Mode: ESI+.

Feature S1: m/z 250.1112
61.0111 / 4, 81.0701 / 6 = C6H9+, 84.0446 / 12, 85.0478 / 5, 91.0543 / 6 = C7H7+, 92.0576 / 4, 102.0550 / 4, 109.0648 / 14 = C7H9O+
122.0270 / 11, 127.0754 / 8 = C7H11O2+, 130.0500 / 21, 131.0535 / 14 = C6H11OS+, 132.0545 / 4, 137.0598 / 100 = C8H9O2+, 138.0631 / 3, 155.0703 / 35 = C8H11O3+
164.0377 / 6 = C5H10NO3S+, 173.0810 / 34 = C8H13O4+, 233.0843 / 52 = C10H17O4S+, 250.1120 / 7 = C10H20NO4S+ precursor
Assignment: Ion formula C10H20NO4S+; adduct and structure open. Retention time: 1.5 min.

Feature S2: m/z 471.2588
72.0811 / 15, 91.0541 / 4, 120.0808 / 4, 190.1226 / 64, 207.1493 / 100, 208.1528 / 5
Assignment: Unknown. Retention time: 1.6 min.

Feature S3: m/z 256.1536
60.0439 / 3, 74.0592 / 6 = C3H8NO+, 100.0745 / 5, 119.0855 / 6 = C9H11+, 124.0757 / 10 = C7H10NO+, 133.1012 / 3, 161.0961 / 5 = C11H13O+, 169.1335 / 6
190.1225 / 7 = C12H16NO+, 191.1183 / 5, 192.1377 / 5 = C12H18NO+, 202.1223 / 3, 210.1488 / 6 = C12H20NO2+, 219.1132 / 5, 220.1336 / 17 = C13H18NO2+, 237.1236 / 4
238.1439 / 100 = C13H20NO3+, 239.1470 / 6, 256.1546 / 48 = C13H22NO4+ precursor
Assignment: Likely formula C13H21NO4 ([M+H]+, ion C13H22NO4+). Retention time: 1.6 min.

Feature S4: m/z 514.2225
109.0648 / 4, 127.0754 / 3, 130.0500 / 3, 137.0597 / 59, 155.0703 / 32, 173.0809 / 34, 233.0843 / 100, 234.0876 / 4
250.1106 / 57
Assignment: Unknown. Retention time: 1.6 min.

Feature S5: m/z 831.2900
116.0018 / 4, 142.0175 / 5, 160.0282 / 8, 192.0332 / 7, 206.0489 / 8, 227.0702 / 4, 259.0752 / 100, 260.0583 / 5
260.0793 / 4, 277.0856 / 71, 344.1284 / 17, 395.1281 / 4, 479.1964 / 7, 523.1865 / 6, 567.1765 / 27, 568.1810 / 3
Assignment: Unassigned. Retention time: 1.6 min.

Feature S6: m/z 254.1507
71.0859 / 4 = C5H11+, 76.0396 / 8 = C2H6NO2+, 95.0603 / 5 = C5H7N2+, 110.0713 / 100 = C5H8N3+, 123.0553 / 8, 136.0758 / 12 = C8H10NO+, 137.0598 / 54 = C8H9O2+, 137.1072 / 4
140.0342 / 3, 156.0769 / 85 = C6H10N3O2+, 166.0865 / 7 = C9H12NO2+, 179.0704 / 14 = C10H11O3+, 182.0813 / 3, 189.1024 / 3, 191.1180 / 7, 207.1138 / 4
208.0971 / 8 = C11H14NO3+, 208.1452 / 18 = C11H18N3O+, 219.1128 / 7, 235.1080 / 5, 236.1306 / 7, 237.1233 / 7, 238.1069 / 3, 254.1512 / 39 = C12H20N3O3+ precursor
Assignment: [M+H]+ of C12H19N3O3; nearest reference CCCCCC(=O)NC(Cc1c[nH]cn1)C(=O)O, or a close isomer. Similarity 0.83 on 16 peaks. Retention time: 1.6 min.

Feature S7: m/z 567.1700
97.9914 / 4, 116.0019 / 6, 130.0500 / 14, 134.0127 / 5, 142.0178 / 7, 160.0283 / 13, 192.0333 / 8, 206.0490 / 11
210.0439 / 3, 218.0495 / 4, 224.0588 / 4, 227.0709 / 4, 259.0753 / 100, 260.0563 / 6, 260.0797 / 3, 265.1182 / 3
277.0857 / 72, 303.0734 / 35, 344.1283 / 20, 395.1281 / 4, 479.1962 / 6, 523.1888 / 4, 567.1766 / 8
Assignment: Unknown. Retention time: 1.6 min.

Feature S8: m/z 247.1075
60.0812 / 8 = C3H10N+, 83.0605 / 9 = C4H7N2+, 84.0446 / 77 = C4H6NO+, 85.0285 / 90 = C4H5O2+, 86.0319 / 7, 91.0543 / 43 = C7H7+ benzyl/tropylium, 101.0710 / 7 = C4H9N2O+, 102.0550 / 10 = C4H8NO2+
129.0658 / 12 = C5H9N2O2+, 130.0499 / 59 = C5H8NO3+, 136.0757 / 100 = C8H10NO+, 187.0966 / 18
Assignment: Best structure, with high confidence: Phenylacetylglutamine, NC(=O)CCC(NC(=O)Cc1ccccc1)C(=O)O (C13H16N2O4, [M+H-H2O]+). Likely class: Carboxylic acids and derivatives. Retention time: 1.7 min.
Structure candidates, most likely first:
Phenylacetylglutamine, NC(=O)CCC(NC(=O)Cc1ccccc1)C(=O)O as [M+H-H2O]+ 90%
Antineoplaston A10, O=C1CCC(NC(=O)Cc2ccccc2)C(=O)N1 as [M+H]+ 7%
none of these 3%

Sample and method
Source: Homo sapiens
Mass spectrometer: Q Exactive
Run details: extract: methanol; method: C18 positive ESI, Q Exactive; material: urine; clinical group: healthy
Dataset: Amerindians UrbanizationGradient
Accession: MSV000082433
